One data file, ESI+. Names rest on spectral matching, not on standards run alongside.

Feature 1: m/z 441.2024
'177.0549' '100' = C10H9O3+,
'265.1551' '31' = C14H21N2O3+,
'145.0287' '22' = C9H5O2+,
'178.0582' '11',
'353.2481' '7',
'371.2585' '6',
'266.1589' '5',
'248.1287' '4' = C14H18NO3+,
'72.0812' '4',
'81.0702' '3',
'114.0916' '3',
'70.0655' '3',
'95.0857' '3',
'126.0222' '3',
'115.0867' '3' = C5H11N2O+,
'121.1014' '3',
'89.1075' '2',
'351.2327' '2',
'131.1181' '2',
'107.0858' '2'
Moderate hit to Diferuloyl putrescine, c1(O)ccc(C=CC(=O)NCCCCNC(=O)C=Cc2ccc(O)c(OC)c2)cc1OC; C24H28N2O6 as [M+H]+. The formula is firmer than the structure. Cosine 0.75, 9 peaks. tR 191 s.

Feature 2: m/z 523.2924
'70.0655' '100' = C4H8N+,
'263.1395' '95' = C14H19N2O3+,
'120.0810' '25' = C8H10N+,
'264.1431' '13',
'86.0967' '11' = C5H12N+,
'233.1653' '11' = C14H21N2O+,
'71.0688' '4',
'133.0608' '3',
'261.1602' '3',
'116.0709' '3',
'95.0857' '3',
'121.0843' '3',
'81.0702' '2'
The ion is C29H39N4O5+. tR 191 s.

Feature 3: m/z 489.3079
'86.0966' '100' = C5H12N+,
'233.1652' '79' = C14H21N2O+,
'261.1601' '61' = C15H21N2O2+,
'120.0809' '49' = C8H10N+,
'116.0708' '48' = C5H10NO2+,
'229.1550' '31' = C11H21N2O3+,
'234.1688' '12',
'262.1637' '9',
'70.0655' '5' = C4H8N+,
'87.1000' '5',
'374.2441' '5' = C21H32N3O3+,
'357.2426' '5' = C23H33O3+,
'69.0703' '4' = C5H9+,
'230.1586' '3',
'121.0843' '3',
'117.0740' '3'
Ion C26H41N4O5+, likely [M+H]+ of C26H40N4O5; structure open. Likely class: Polypeptides. tR 196 s.
Structure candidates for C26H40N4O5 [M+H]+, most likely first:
  0.09 CCC(C)C(N)C(=O)NC(Cc1ccccc1)C(=O)NC(C(=O)N1CCCC1C(=O)O)C(C)CC (in silico)
  0.03 CCC(C)C(N)C(=O)NC(Cc1ccccc1)C(=O)NC(CC(C)C)C(=O)N1CCCC1C(=O)O (in silico)
  0.03 CCC(C)C(NC(=O)C(Cc1ccccc1)NC(=O)C(N)CC(C)C)C(=O)N1CCCC1C(=O)O (in silico)
  0.85 not listed

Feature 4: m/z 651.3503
'70.0656' '100' = C4H8N+,
'263.1393' '97' = C14H19N2O3+,
'86.0966' '81' = C5H12N+,
'248.1396' '44' = C13H18N3O2+,
'231.1132' '41' = C13H15N2O2+,
'276.1347' '35' = C14H18N3O3+,
'389.2189' '33' = C20H29N4O4+,
'120.0809' '27' = C8H10N+,
'230.1292' '24' = C13H16N3O+,
'258.1241' '19' = C14H16N3O2+,
'167.0706' '16' = C9H11O3+,
'264.1432' '12',
'215.0704' '11' = C13H11O3+,
'267.1706' '11' = C14H23N2O3+,
'259.1080' '11' = C14H15N2O3+,
'351.1226' '10' = C21H19O5+,
'116.0707' '7' = C5H10NO2+,
'203.1182' '7' = C12H15N2O+,
'371.2084' '7' = C20H27N4O3+,
'390.2223' '7',
'376.2239' '6' = C20H30N3O4+,
'84.0445' '6' = C4H6NO+,
'326.1870' '6' = C19H24N3O2+,
'101.0710' '6' = C4H9N2O+,
'372.1927' '6' = C20H26N3O4+,
'369.1339' '6' = C21H21O6+,
'186.0917' '6' = C12H12NO+,
'87.0999' '6',
'232.1162' '6',
'71.0689' '5',
'277.1384' '5',
'249.1434' '5',
'183.1494' '5' = C10H19N2O+,
'166.0866' '4',
'337.1073' '4',
'250.1442' '3'
Ion C34H47N6O7+, likely [M+H]+ of C34H46N6O7; structure open. Likely class: Polypeptides. tR 194 s.

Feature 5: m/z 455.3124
'114.0916' '100' = C6H12NO+,
'269.1905' '54',
'95.0857' '52' = C7H11+,
'177.0549' '49' = C10H9O3+,
'107.0856' '48' = C8H11+,
'131.1180' '48' = C6H15N2O+,
'213.1639' '46' = C16H21+,
'121.1013' '45',
'385.2379' '45',
'81.0701' '45' = C6H9+,
'357.2433' '44' = C23H33O3+ (loss of CH10N2O3),
'419.2913' '42' = C24H39N2O4+ (loss of 2 H2O),
'403.2489' '40',
'72.0812' '38' = C4H10N+,
'93.0700' '38' = C7H9+,
'149.0963' '37' = C10H13O+,
'70.0656' '33' = C4H8N+,
'145.1013' '32' = C11H13+,
'271.1698' '31',
'147.1170' '30' = C11H15+,
'289.1800' '30',
'159.1174' '30' = C12H15+,
'119.0857' '29' = C9H11+,
'131.0858' '29' = C10H11+,
'437.3014' '29' = C24H41N2O5+ (loss of H2O),
'133.1013' '28',
'109.1014' '27' = C8H13+,
'401.2804' '26' = C24H37N2O3+ (loss of 3 H2O),
'86.0966' '25' = C5H12N+,
'251.1794' '25',
'135.1171' '24',
'165.0911' '24' = C10H13O2+,
'201.0912' '24' = C13H13O2+,
'67.0547' '23' = C5H7+,
'171.1168' '23' = C13H15+,
'420.2940' '23'
Ion C24H43N2O6+; neutral C24H42N2O6, RDBE 5; structure open. tR 197 s.

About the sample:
Species: Mus musculus
Acquired on: Q Exactive
Material: feces
Method: C18 positive mode DDA Q Exactive
Dataset: Maternal Infant Mouse Antibiotics
MassIVE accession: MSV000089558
